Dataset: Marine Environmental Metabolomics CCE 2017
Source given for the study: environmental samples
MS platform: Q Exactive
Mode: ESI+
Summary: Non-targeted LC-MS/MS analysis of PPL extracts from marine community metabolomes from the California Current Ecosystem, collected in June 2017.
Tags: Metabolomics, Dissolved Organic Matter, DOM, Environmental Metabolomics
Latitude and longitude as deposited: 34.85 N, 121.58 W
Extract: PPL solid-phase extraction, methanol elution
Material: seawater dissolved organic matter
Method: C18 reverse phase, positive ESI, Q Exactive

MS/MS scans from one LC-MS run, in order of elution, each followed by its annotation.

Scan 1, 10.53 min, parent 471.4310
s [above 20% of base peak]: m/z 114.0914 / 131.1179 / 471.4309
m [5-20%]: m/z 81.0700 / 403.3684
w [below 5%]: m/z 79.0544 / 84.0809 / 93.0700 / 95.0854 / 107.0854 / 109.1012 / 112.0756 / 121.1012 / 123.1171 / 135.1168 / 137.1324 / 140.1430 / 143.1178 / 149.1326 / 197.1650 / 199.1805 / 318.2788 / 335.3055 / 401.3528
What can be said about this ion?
Likely formula C31H54N2O ([M+H]+, ion C31H55N2O+). Likely class: Prenol lipids.
Peaks: m/z 81.0700 C6H9+ | m/z 84.0809 C5H10N+ | m/z 95.0854 C7H11+ | m/z 107.0854 C8H11+ | m/z 109.1012 C8H13+ | m/z 114.0914 C6H12NO+ | m/z 123.1171 C9H15+ | m/z 131.1179 C6H15N2O+ | m/z 135.1168 C10H15+ | m/z 143.1178 C7H15N2O+ | m/z 149.1326 C11H17+ | m/z 197.1650 C11H21N2O+ | m/z 199.1805 C11H23N2O+ | m/z 318.2788 C21H36NO+ | m/z 335.3055 C21H39N2O+ | m/z 403.3684 C26H47N2O+ loss of C5H8 | m/z 471.4309 C31H55N2O+ precursor
Ranked candidates for C31H54N2O [M+H]+: CC(=O)NCCCCN(CC=C(C)C)CC=C(C)CCC=C(C)CCC=C(C)CCC=C(C)C (in silico), p=10% | none of these, p=90%

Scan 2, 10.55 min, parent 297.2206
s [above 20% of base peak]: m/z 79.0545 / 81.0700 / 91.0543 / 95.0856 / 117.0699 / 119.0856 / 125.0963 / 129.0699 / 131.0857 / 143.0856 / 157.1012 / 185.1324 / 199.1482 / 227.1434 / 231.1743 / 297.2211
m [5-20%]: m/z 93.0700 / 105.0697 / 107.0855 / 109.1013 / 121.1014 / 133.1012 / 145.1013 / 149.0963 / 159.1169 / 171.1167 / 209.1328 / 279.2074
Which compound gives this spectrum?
Composition C21H29O+; not identified further. This ion alone may not settle the call.
Peaks: m/z 79.0545 C6H7+ | m/z 81.0700 C6H9+ | m/z 91.0543 C7H7+ | m/z 93.0700 C7H9+ | m/z 95.0856 C7H11+ | m/z 105.0697 C8H9+ | m/z 107.0855 C8H11+ | m/z 109.1013 C8H13+ | m/z 117.0699 C9H9+ | m/z 119.0856 C9H11+ | m/z 125.0963 C8H13O+ | m/z 129.0699 C10H9+ | m/z 131.0857 C10H11+ | m/z 143.0856 C11H11+ | m/z 149.0963 C10H13O+ | m/z 157.1012 C12H13+ | m/z 159.1169 C12H15+ | m/z 171.1167 C13H15+ | m/z 185.1324 C14H17+ | m/z 199.1482 C15H19+ loss of C6H10O | m/z 209.1328 C16H17+ loss of C5H12O | m/z 227.1434 C16H19O+ loss of C5H10 | m/z 231.1743 C16H23O+ loss of C5H6 | m/z 297.2211 C21H29O+ precursor

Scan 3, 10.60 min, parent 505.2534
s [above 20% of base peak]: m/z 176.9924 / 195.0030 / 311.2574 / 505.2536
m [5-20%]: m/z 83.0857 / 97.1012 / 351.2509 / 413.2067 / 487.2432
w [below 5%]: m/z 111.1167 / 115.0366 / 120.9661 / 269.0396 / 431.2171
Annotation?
Composition C22H43NaO9P+; not identified further. Likely class: Glycerophospholipids.
Peaks: m/z 83.0857 C6H11+ | m/z 97.1012 C7H13+ | m/z 176.9924 C3H7NaO5P+ | m/z 195.0030 C3H9NaO6P+ | m/z 311.2574 C19H35O3+ | m/z 351.2509 C19H36NaO4+ | m/z 413.2067 C19H35NaO6P+ loss of C3H8O3 | m/z 431.2171 C19H37NaO7P+ loss of C3H6O2 | m/z 487.2432 C22H41NaO8P+ loss of H2O | m/z 505.2536 C22H43NaO9P+ precursor

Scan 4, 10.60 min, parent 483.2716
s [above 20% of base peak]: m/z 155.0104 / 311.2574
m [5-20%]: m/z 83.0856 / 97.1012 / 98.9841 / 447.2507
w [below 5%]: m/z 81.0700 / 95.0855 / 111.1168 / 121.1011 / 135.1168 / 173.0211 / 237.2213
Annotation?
Likely formula C22H43O9P ([M+H]+, ion C22H44O9P+). Likely class: Glycerophospholipids.
Peaks: m/z 83.0856 C6H11+ | m/z 97.1012 C7H13+ | m/z 98.9841 H4O4P+ | m/z 111.1168 C8H15+ | m/z 155.0104 C3H8O5P+ | m/z 237.2213 C16H29O+ | m/z 311.2574 C19H35O3+ | m/z 447.2507 C22H40O7P+ loss of 2 H2O

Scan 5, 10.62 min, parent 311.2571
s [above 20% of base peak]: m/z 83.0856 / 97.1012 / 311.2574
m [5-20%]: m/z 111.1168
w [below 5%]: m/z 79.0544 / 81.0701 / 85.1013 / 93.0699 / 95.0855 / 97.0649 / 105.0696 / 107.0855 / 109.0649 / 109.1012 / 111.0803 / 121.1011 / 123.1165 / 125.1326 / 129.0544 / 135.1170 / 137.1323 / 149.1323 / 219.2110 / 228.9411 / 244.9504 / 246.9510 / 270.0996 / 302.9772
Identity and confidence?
Composition C19H35O3+; not identified further. Likely class: Glycerolipids. May be an in-source fragment of 3.
Peaks: m/z 79.0544 C6H7+ | m/z 81.0701 C6H9+ | m/z 83.0856 C6H11+ | m/z 85.1013 C6H13+ | m/z 93.0699 C7H9+ | m/z 95.0855 C7H11+ | m/z 97.0649 C6H9O+ | m/z 97.1012 C7H13+ | m/z 107.0855 C8H11+ | m/z 109.1012 C8H13+ | m/z 111.0803 C7H11O+ | m/z 111.1168 C8H15+ | m/z 125.1326 C9H17+ | m/z 129.0544 C6H9O3+ | m/z 135.1170 C10H15+ | m/z 149.1323 C11H17+ | m/z 311.2574 C19H35O3+ precursor
